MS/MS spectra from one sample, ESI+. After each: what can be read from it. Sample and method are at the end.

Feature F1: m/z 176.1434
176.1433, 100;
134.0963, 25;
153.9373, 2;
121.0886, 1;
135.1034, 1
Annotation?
The ion is C12H18N+. RT 8.8 min.
Fragment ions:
- 134.0963 C9H12N+ (loss of C3H6)
- 176.1433 C12H18N+ (precursor)

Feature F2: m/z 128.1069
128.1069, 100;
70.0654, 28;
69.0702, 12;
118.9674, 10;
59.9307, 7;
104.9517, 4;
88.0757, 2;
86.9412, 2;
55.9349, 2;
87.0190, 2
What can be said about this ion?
The ion is C7H14NO+. RT 8.9 min.
Fragment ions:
- 69.0702 C5H9+ (loss of C2H5NO)
- 70.0654 C4H8N+ (loss of C3H6O)
- 88.0757 C4H10NO+ (loss of C3H4)
- 128.1069 C7H14NO+ (precursor)
Structure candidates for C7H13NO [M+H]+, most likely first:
- 1-acetylpiperidine, CC(=O)N1CCCCC1 (13%)
- other (87%)

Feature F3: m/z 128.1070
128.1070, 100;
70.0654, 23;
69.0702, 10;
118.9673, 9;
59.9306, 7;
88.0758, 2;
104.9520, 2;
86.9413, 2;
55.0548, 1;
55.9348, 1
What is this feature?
The ion is C7H14NO+. RT 9.1 min.
Fragment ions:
- 55.0548 C4H7+ (loss of C3H7NO)
- 69.0702 C5H9+ (loss of C2H5NO)
- 70.0654 C4H8N+ (loss of C3H6O)
- 88.0758 C4H10NO+ (loss of C3H4)
- 128.1070 C7H14NO+ (precursor)
Structure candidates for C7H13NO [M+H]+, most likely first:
- 1-acetylpiperidine, CC(=O)N1CCCCC1 (13%)
- other (87%)

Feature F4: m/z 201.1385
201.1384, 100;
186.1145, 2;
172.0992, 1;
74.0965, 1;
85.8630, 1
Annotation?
C13H17N2+; most likely C13H16N2 as [M+H]+. No structure assigned. RT 9.2 min.
Fragment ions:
- 74.0965 C4H12N+
- 172.0992 C11H12N2+•
- 186.1145 C12H14N2+•
- 201.1384 C13H17N2+ (precursor)
Structure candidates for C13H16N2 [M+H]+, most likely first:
- 2-methyl-6-propylquinolin-4-amine, CCCc1ccc2nc(C)cc(N)c2c1 (6%)
- 8-ethyl-2,4-dimethylquinolin-5-amine, CCc1ccc(N)c2c(C)cc(C)nc12 (4%)
- other (90%)

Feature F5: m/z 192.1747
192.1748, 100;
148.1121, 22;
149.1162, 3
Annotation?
The ion is C13H22N+. RT 9.2 min.
Fragment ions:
- 148.1121 C10H14N+ (loss of C3H8)
- 192.1748 C13H22N+ (precursor)

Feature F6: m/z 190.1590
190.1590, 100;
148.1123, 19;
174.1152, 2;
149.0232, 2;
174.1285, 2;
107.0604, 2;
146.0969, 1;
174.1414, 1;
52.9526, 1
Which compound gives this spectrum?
The ion is C13H20N+. RT 9.3 min.
Fragment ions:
- 146.0969 C10H12N+ (loss of C3H8)
- 148.1123 C10H14N+ (loss of C3H6)
- 174.1285 C12H16N+ (loss of CH4)
- 190.1590 C13H20N+ (precursor)
Structure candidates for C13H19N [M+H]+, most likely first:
- 3,3-dimethyl-6-propan-2-yl-1,2-dihydroindole, CC(C)c1ccc2c(c1)NCC2(C)C (4%)
- 2-methyl-8-propan-2-yl-1,2,3,4-tetrahydroquinoline, CC1CCc2cccc(C(C)C)c2N1 (4%)
- 3,3-dimethyl-7-propan-2-yl-1,2-dihydroindole, CC(C)c1cccc2c1NCC2(C)C (4%)
- other (88%)

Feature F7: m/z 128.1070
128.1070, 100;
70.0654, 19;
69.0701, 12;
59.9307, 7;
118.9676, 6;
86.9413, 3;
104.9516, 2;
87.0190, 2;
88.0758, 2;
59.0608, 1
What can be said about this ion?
The ion is C7H14NO+. RT 9.3 min.
Fragment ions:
- 69.0701 C5H9+ (loss of C2H5NO)
- 70.0654 C4H8N+ (loss of C3H6O)
- 88.0758 C4H10NO+ (loss of C3H4)
- 128.1070 C7H14NO+ (precursor)
Structure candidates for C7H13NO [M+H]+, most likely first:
- 1-acetylpiperidine, CC(=O)N1CCCCC1 (13%)
- other (87%)

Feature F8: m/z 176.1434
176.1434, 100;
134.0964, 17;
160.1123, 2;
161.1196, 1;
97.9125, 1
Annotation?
The ion is C12H18N+. RT 9.3 min.
Fragment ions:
- 134.0964 C9H12N+ (loss of C3H6)
- 160.1123 C11H14N+ (loss of CH4)
- 176.1434 C12H18N+ (precursor)

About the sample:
Source: Rattus
Instrument: Q Exactive
Study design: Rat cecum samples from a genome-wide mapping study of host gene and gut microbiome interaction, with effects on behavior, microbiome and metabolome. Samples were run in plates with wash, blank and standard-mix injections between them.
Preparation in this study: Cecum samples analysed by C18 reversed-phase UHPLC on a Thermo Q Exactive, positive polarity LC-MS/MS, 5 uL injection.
Material: cecum
Method: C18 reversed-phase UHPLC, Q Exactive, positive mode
Data set: SEED - Rat Cecum
Tags: SEED, CMI, rat, cecum
Repository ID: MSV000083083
